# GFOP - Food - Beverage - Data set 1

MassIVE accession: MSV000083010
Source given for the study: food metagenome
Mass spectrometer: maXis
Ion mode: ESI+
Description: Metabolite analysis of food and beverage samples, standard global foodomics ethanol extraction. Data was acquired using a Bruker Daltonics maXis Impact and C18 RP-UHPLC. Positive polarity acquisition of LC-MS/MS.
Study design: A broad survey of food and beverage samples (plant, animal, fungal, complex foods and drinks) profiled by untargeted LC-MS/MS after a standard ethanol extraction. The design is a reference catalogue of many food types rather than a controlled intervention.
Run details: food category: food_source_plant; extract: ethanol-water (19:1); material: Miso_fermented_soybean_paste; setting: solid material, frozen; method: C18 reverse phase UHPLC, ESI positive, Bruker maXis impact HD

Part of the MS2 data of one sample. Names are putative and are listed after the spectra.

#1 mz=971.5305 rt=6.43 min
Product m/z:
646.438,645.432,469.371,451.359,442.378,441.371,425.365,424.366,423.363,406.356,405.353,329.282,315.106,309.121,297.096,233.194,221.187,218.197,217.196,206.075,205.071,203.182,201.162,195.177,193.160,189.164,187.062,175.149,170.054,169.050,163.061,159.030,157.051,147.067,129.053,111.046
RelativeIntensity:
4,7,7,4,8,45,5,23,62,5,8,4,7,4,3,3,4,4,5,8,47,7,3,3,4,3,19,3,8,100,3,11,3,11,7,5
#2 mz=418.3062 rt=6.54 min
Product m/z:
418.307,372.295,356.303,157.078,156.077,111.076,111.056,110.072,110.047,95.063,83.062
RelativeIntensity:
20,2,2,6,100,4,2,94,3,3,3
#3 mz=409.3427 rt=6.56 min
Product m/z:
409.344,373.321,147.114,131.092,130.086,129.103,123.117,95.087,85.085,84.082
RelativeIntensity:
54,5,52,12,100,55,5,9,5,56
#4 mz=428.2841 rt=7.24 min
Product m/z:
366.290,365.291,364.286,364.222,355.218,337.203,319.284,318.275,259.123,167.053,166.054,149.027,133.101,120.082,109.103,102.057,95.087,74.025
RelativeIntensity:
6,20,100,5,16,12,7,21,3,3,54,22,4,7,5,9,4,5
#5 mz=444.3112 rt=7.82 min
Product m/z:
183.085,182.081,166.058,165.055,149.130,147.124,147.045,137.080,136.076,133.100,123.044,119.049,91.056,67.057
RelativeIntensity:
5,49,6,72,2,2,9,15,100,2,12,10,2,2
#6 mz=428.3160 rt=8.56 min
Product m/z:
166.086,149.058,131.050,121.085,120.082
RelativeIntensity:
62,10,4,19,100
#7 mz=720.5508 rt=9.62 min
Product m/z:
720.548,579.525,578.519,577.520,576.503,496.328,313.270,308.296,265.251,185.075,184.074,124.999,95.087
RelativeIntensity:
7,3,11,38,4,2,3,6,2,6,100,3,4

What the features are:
1 (971.5305): No annotation.
2 (418.3062): Ion C24H40N3O3+, likely [M+H]+ of C24H39N3O3; structure open. Class: Carboxylic acids and derivatives.
Peaks:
  156.077 C6H10N3O2+
  418.307 precursor
3 (409.3427): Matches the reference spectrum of FA 18:2 amide of lysine: C24H44N2O3, ion [M+H]+.
Peaks:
  123.117 C9H15+
  129.103 C6H13N2O+
  130.086 C6H12NO2+
  147.114 C6H15N2O2+
  409.344 precursor
4 (428.2841): Ion C23H42NO4S+, likely [M+H]+ of C23H41NO4S; structure open. Class: Carboxylic acids and derivatives.
Peaks:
  74.025 C2H4NO2+
  149.027 C5H9O3S+
  166.054 C5H12NO3S+
  319.284 C18H39O4+
  355.218 C19H33NO3S+•
  364.286 C22H38NO3+ loss of CH4OS
5 (444.3112): C27H41NO4, seen as [M+H]+: FA 18:2 amide of tyrosine.
Peaks:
  119.049 C8H7O+
  123.044 C7H7O2+
  136.076 C8H10NO+
  147.045 C9H7O2+
  165.055 C9H9O3+
  182.081 C9H12NO3+
6 (428.3160): C27H41NO3, seen as [M+H]+: FA 18:2 amide of phenylalanine. (N-acyl amide).
Peaks:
  120.082 C8H10N+
  131.050 C9H7O+
  166.086 C9H12NO2+
7 (720.5508): [M+H]+ of PC 31:0, C39H78NO8P (rule-based lipid annotation). Only the total of carbons and double bonds is known.
Peaks:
  184.074 C5H15NO4P+
  308.296 C20H38NO+
  577.520 C37H69O4+
  720.548 precursor
